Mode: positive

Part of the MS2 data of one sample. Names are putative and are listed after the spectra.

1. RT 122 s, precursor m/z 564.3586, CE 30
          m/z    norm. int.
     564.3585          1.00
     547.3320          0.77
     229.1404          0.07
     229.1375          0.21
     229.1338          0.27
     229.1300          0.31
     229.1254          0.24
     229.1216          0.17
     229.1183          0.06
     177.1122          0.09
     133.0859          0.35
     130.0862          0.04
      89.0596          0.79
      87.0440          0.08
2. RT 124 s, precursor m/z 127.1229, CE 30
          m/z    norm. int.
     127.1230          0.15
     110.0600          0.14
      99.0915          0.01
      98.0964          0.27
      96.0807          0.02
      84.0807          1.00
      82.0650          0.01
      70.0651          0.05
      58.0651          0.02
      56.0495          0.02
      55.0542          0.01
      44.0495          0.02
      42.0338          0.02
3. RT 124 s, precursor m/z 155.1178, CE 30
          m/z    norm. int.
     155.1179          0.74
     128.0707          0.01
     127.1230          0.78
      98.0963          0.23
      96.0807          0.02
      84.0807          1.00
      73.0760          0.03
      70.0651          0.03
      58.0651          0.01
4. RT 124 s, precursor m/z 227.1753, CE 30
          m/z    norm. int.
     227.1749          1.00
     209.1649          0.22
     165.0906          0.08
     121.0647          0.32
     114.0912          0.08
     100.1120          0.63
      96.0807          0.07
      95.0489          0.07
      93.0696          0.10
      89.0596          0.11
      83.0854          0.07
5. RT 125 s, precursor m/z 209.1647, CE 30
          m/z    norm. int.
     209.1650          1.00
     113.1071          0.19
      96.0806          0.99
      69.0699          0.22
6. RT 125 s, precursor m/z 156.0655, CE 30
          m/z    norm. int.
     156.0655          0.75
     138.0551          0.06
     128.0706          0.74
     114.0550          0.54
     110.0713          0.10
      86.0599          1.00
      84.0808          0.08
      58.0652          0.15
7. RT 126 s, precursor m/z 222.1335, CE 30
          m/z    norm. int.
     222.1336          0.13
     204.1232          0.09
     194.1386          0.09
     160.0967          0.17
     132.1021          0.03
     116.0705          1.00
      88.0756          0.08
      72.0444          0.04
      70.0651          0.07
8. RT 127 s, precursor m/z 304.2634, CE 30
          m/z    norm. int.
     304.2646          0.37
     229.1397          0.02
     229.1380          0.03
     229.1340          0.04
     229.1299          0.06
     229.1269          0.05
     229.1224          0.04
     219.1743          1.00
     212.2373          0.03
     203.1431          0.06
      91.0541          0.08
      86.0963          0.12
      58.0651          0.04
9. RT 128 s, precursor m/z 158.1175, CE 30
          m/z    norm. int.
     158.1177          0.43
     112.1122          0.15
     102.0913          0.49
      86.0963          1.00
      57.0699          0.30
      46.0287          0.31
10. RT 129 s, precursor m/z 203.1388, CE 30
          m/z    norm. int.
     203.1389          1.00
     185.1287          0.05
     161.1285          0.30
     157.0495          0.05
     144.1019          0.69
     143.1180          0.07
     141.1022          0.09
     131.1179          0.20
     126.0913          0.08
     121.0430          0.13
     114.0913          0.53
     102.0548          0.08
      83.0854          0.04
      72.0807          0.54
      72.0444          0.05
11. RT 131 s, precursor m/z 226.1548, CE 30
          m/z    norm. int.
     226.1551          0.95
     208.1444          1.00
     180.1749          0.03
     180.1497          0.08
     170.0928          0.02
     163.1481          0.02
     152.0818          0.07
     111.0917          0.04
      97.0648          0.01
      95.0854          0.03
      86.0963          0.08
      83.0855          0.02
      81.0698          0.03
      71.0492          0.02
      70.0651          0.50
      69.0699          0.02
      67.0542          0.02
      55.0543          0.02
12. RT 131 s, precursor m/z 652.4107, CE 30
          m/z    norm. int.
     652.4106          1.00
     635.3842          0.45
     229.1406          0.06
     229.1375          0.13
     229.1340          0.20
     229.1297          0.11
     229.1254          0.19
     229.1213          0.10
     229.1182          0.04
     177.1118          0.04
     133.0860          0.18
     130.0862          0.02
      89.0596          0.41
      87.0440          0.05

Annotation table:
1 (564.3586): Ion formula C24H54NO13+; adduct and structure open.
Fragment ions: 564.3585 C24H54NO13+ precursor; 547.3320 C24H51O13+ (loss of NH3); 177.1122 C8H17O4+; 133.0859 C6H13O3+; 89.0596 C4H9O2+; 87.0440 C4H7O2+
2 (127.1229): Ion formula C7H15N2+; adduct and structure open.
Fragment ions: 127.1230 C7H15N2+ precursor; 98.0964 C6H12N+ (loss of CH3N); 84.0807 C5H10N+ (loss of C2H5N); 70.0651 C4H8N+ (loss of C3H7N)
3 (155.1178): Ion formula C8H15N2O+; adduct and structure open. Likely class: Carboxylic acids and derivatives.
Fragment ions: 155.1179 C8H15N2O+ precursor; 127.1230 C7H15N2+ (loss of CO); 98.0963 C6H12N+ (loss of C2H3NO); 84.0807 C5H10N+ (loss of C3H5NO)
4 (227.1753): Ion formula C12H23N2O2+; adduct and structure open.
Fragment ions: 227.1749 C12H23N2O2+ precursor; 209.1649 C12H21N2O+ (loss of H2O); 121.0647 C8H9O+; 114.0912 C6H12NO+; 100.1120 C6H14N+; 96.0807 C6H10N+; 95.0489 C6H7O+; 93.0696 C7H9+; 83.0854 C6H11+
5 (209.1647): Ion formula C12H21N2O+; adduct and structure open.
Chance of each structure for C12H20N2O [M+H]+: 1-(3,4,5,6-tetrahydro-2H-azepin-7-yl)azepan-2-one, O=C1CCCCCN1C1=NCCCCC1 12%; none of these 88%
Fragment ions: 209.1650 C12H21N2O+ precursor; 113.1071 C6H13N2+ (loss of C6H8O); 96.0806 C6H10N+; 69.0699 C5H9+
6 (156.0655): Ion formula C7H10NO3+; adduct and structure open.
Chance of each structure for C7H11NO4 [M+H-H2O]+: Oxaceprol, CC(=O)N1CC(O)CC1C(=O)O 30%; none of these 70%
Fragment ions: 156.0655 C7H10NO3+ precursor; 138.0551 C7H8NO2+ (loss of H2O); 128.0706 C6H10NO2+ (loss of CO); 114.0550 C5H8NO2+ (loss of C2H2O); 86.0599 C4H8NO+ (loss of C3H2O2); 84.0808 C5H10N+ (loss of C2O3); 58.0652 C3H8N+ (loss of C4H2O3)
7 (222.1335): Ion C9H20NO5+, likely [M+H]+ of C9H19NO5; structure open.
Chance of each structure for C9H19NO5 [M+H]+: N-[2-[2-[2-(2-hydroxyethoxy)ethoxy]ethoxy]ethyl]formamide, O=CNCCOCCOCCOCCO 6%; O=CN(CCO)CCOCCOCCO (in silico) 4%; none of these 90%
Fragment ions: 222.1336 C9H20NO5+ precursor; 204.1232 C9H18NO4+ (loss of H2O); 194.1386 C8H20NO4+ (loss of CO); 160.0967 C7H14NO3+ (loss of C2H6O2); 116.0705 C5H10NO2+; 88.0756 C4H10NO+; 72.0444 C3H6NO+; 70.0651 C4H8N+
8 (304.2634): Ion C20H34NO+, likely [M+H]+ of C20H33NO; structure open.
Chance of each structure for C20H33NO [M+H]+: 2,6-ditert-butyl-4-(piperidin-1-ylmethyl)phenol, CC(C)(C)c1cc(CN2CCCCC2)cc(C(C)(C)C)c1O 39%; 2,6-ditert-butyl-4-[(cyclopentylamino)methyl]phenol, CC(C)(C)c1cc(CNC2CCCC2)cc(C(C)(C)C)c1O 4%; none of these 57%
Fragment ions: 304.2646 C20H34NO+ precursor; 219.1743 C15H23O+ (loss of C5H11N); 203.1431 C14H19O+; 91.0541 C7H7+; 86.0963 C5H12N+
9 (158.1175): Ion formula C8H16NO2+; adduct and structure open. May be an in-source fragment.
Fragment ions: 158.1177 C8H16NO2+ precursor; 112.1122 C7H14N+ (loss of CH2O2); 102.0913 C5H12NO+ (loss of C3H4O); 86.0963 C5H12N+ (loss of C3H4O2); 57.0699 C4H9+; 46.0287 CH4NO+
10 (203.1388): Ion C9H19N2O3+, likely [M+H]+ of C9H18N2O3; structure open. Likely class: Carboxylic acids and derivatives.
Chance of each structure for C9H18N2O3 [M+H]+: CC(=O)NCCCCNC(=O)C(C)O (in silico) 14%; none of these 86%
Fragment ions: 203.1389 C9H19N2O3+ precursor; 185.1287 C9H17N2O2+ (loss of H2O); 161.1285 C7H17N2O2+ (loss of C2H2O); 144.1019 C7H14NO2+ (loss of C2H5NO); 143.1180 C7H15N2O+ (loss of C2H4O2); 141.1022 C7H13N2O+ (loss of C2H6O2); 131.1179 C6H15N2O+ (loss of C3H4O2); 126.0913 C7H12NO+ (loss of C2H7NO2); 114.0913 C6H12NO+ (loss of C3H7NO2); 102.0548 C4H8NO2+; 83.0854 C6H11+; 72.0807 C4H10N+; 72.0444 C3H6NO+
11 (226.1548): Ion C11H20N3O2+, likely [M+H]+ of C11H19N3O2; structure open.
Fragment ions: 226.1551 C11H20N3O2+ precursor; 208.1444 C11H18N3O+ (loss of H2O); 180.1497 C10H18N3+ (loss of CH2O2); 152.0818 C7H10N3O+ (loss of C4H10O); 86.0963 C5H12N+; 70.0651 C4H8N+
12 (652.4107): Ion formula C28H62NO15+; adduct and structure open. Likely class: Organooxygen compounds. (p = 0.95).
Fragment ions: 652.4106 C28H62NO15+ precursor; 635.3842 C28H59O15+ (loss of NH3); 177.1118 C8H17O4+; 133.0860 C6H13O3+; 89.0596 C4H9O2+; 87.0440 C4H7O2+
